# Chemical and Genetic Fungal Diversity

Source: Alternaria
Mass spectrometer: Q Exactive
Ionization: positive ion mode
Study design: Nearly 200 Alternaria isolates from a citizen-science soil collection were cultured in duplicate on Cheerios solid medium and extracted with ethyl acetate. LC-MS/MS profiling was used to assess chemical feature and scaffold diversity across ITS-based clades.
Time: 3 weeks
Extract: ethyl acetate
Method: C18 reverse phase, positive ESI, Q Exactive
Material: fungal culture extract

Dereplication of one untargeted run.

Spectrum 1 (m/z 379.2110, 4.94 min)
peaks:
  - [81.0699, 43.8, "C6H9+"]
  - [87.0441, 59.3, "C4H7O2+"]
  - [95.0856, 58.1, "C7H11+"]
  - [107.0856, 55.5, "C8H11+"]
  - [109.1013, 46.1, "C8H13+"]
  - [119.0857, 100.0, "C9H11+"]
  - [121.1013, 56.2]
  - [133.1013, 56.5, "C10H13+"]
  - [145.1013, 52.3, "C11H13+"]
  - [147.1171, 54.5, "C11H15+"]
  - [159.1169, 48.3, "C12H15+"]
  - [175.1483, 49.9, "C13H19+"]
  - [198.1128, 64.3]
  - [203.1432, 45.1, "C14H19O+ loss of C7H12O5"]
  - [221.1535, 80.7, "C14H21O2+ loss of C7H10O4"]
  - [229.1587, 61.0, "C16H21O+ loss of C5H10O5"]
  - [297.1846, 50.8, "C20H25O2+ loss of CH6O4"]
  - [315.1956, 43.5, "C20H27O3+ loss of CH2O2 + H2O"]
  - [317.2453, 56.9]
  - [325.1805, 46.9, "C21H25O3+ loss of 3 H2O"]
  - [343.1895, 88.6, "C21H27O4+ loss of 2 H2O"]
  - [361.2005, 72.8, "C21H29O5+ loss of H2O"]
What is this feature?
Ion formula C21H31O6+; adduct and structure open.

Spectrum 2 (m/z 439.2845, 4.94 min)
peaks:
  - [69.0701, 15.4, "C5H9+"]
  - [81.0699, 20.7, "C6H9+"]
  - [83.0856, 15.0, "C6H11+"]
  - [93.0700, 11.8, "C7H9+"]
  - [95.0856, 23.0, "C7H11+"]
  - [99.0806, 9.9, "C6H11O+"]
  - [105.0699, 9.0, "C8H9+"]
  - [107.0856, 19.9, "C8H11+"]
  - [109.1013, 19.6, "C8H13+"]
  - [119.0856, 12.4, "C9H11+"]
  - [121.1013, 21.0]
  - [123.1169, 23.1, "C9H15+"]
  - [127.1119, 9.5, "C8H15O+"]
  - [133.1013, 11.3, "C10H13+"]
  - [135.1169, 10.7, "C10H15+"]
  - [145.1013, 10.7, "C11H13+"]
  - [147.1170, 8.1, "C11H15+"]
  - [159.1170, 11.6, "C12H15+"]
  - [175.1483, 9.7, "C13H19+"]
  - [403.2624, 11.0, "C28H35O2+ loss of 2 H2O"]
  - [421.2731, 20.6, "C28H37O3+ loss of H2O"]
  - [439.2841, 100.0, "C28H39O4+ (precursor)"]
What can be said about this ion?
Ion formula C28H39O4+; adduct and structure open.

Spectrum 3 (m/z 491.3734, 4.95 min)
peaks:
  - [71.0492, 25.8, "C4H7O+"]
  - [81.0699, 5.7, "C6H9+"]
  - [93.0699, 6.6, "C7H9+"]
  - [95.0856, 6.1, "C7H11+"]
  - [99.0805, 6.8, "C6H11O+"]
  - [105.0700, 6.0, "C8H9+"]
  - [107.0856, 8.6, "C8H11+"]
  - [109.1013, 11.7, "C8H13+"]
  - [119.0856, 6.3, "C9H11+"]
  - [121.1012, 7.4]
  - [125.0962, 18.2, "C8H13O+"]
  - [127.0755, 5.6, "C7H11O2+"]
  - [127.1118, 100.0, "C8H15O+"]
  - [133.1012, 11.2, "C10H13+"]
  - [145.1013, 10.9, "C11H13+"]
  - [147.1169, 10.7, "C11H15+"]
  - [155.1067, 68.4, "C9H15O2+"]
  - [157.1012, 5.4, "C12H13+"]
  - [159.1169, 7.6, "C12H15+"]
  - [199.1483, 8.4, "C15H19+"]
  - [249.1852, 5.1, "C16H25O2+"]
  - [455.3525, 5.8, "C30H47O3+ loss of 2 H2O"]
Annotation?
Ion formula C30H51O5+; adduct and structure open.

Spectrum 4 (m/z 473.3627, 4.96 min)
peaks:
  - [71.0492, 30.4, "C4H7O+"]
  - [81.0700, 11.5, "C6H9+"]
  - [95.0856, 15.1, "C7H11+"]
  - [99.0805, 12.2, "C6H11O+"]
  - [107.0856, 20.5, "C8H11+"]
  - [109.1012, 22.5, "C8H13+"]
  - [119.0856, 11.1, "C9H11+"]
  - [121.1013, 15.8]
  - [123.1169, 10.3, "C9H15+"]
  - [125.0962, 32.3, "C8H13O+"]
  - [127.1118, 100.0, "C8H15O+"]
  - [133.1013, 17.3, "C10H13+"]
  - [135.1169, 12.2, "C10H15+"]
  - [143.1068, 31.1, "C8H15O2+"]
  - [145.1012, 14.7, "C11H13+"]
  - [147.1169, 13.7, "C11H15+"]
  - [155.1067, 61.6, "C9H15O2+"]
  - [159.1169, 14.9, "C12H15+"]
  - [199.1483, 11.0, "C15H19+"]
  - [437.3416, 14.4, "C30H45O2+ loss of 2 H2O"]
  - [455.3523, 17.4, "C30H47O3+ loss of H2O"]
  - [473.3614, 10.9, "C30H49O4+ (precursor)"]
Identity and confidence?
Ion formula C30H49O4+; adduct and structure open.

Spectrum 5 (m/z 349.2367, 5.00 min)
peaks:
  - [81.0700, 42.6, "C6H9+"]
  - [93.0700, 24.0, "C7H9+"]
  - [95.0492, 19.2, "C6H7O+"]
  - [95.0856, 42.9, "C7H11+"]
  - [107.0856, 31.4, "C8H11+"]
  - [109.1013, 43.2, "C8H13+"]
  - [119.0857, 26.3, "C9H11+"]
  - [121.1013, 51.2]
  - [123.0442, 20.3, "C7H7O2+"]
  - [145.1012, 25.5, "C11H13+"]
  - [147.1170, 22.7, "C11H15+"]
  - [159.1169, 20.6, "C12H15+ loss of C9H18O4"]
  - [161.1327, 20.3, "C12H17+ loss of C9H16O4"]
  - [167.1068, 47.9, "C10H15O2+ loss of C11H18O2"]
  - [183.0656, 34.8, "C9H11O4+ loss of C12H22"]
  - [268.1203, 19.8]
  - [298.1313, 32.7]
  - [313.2151, 31.3]
  - [328.1418, 30.1]
  - [330.2142, 19.8]
  - [331.2264, 63.2, "C21H31O3+ loss of H2O"]
  - [349.2393, 100.0, "C21H33O4+ (precursor)"]
Identity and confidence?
Ion C21H33O4+, likely [M+H]+ of C21H32O4; structure open.
Chance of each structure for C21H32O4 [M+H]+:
- 0.14 Alfadolone, CC12CC(=O)C3C(CCC4CC(O)CCC43C)C1CCC2C(=O)CO
- 0.86 something else
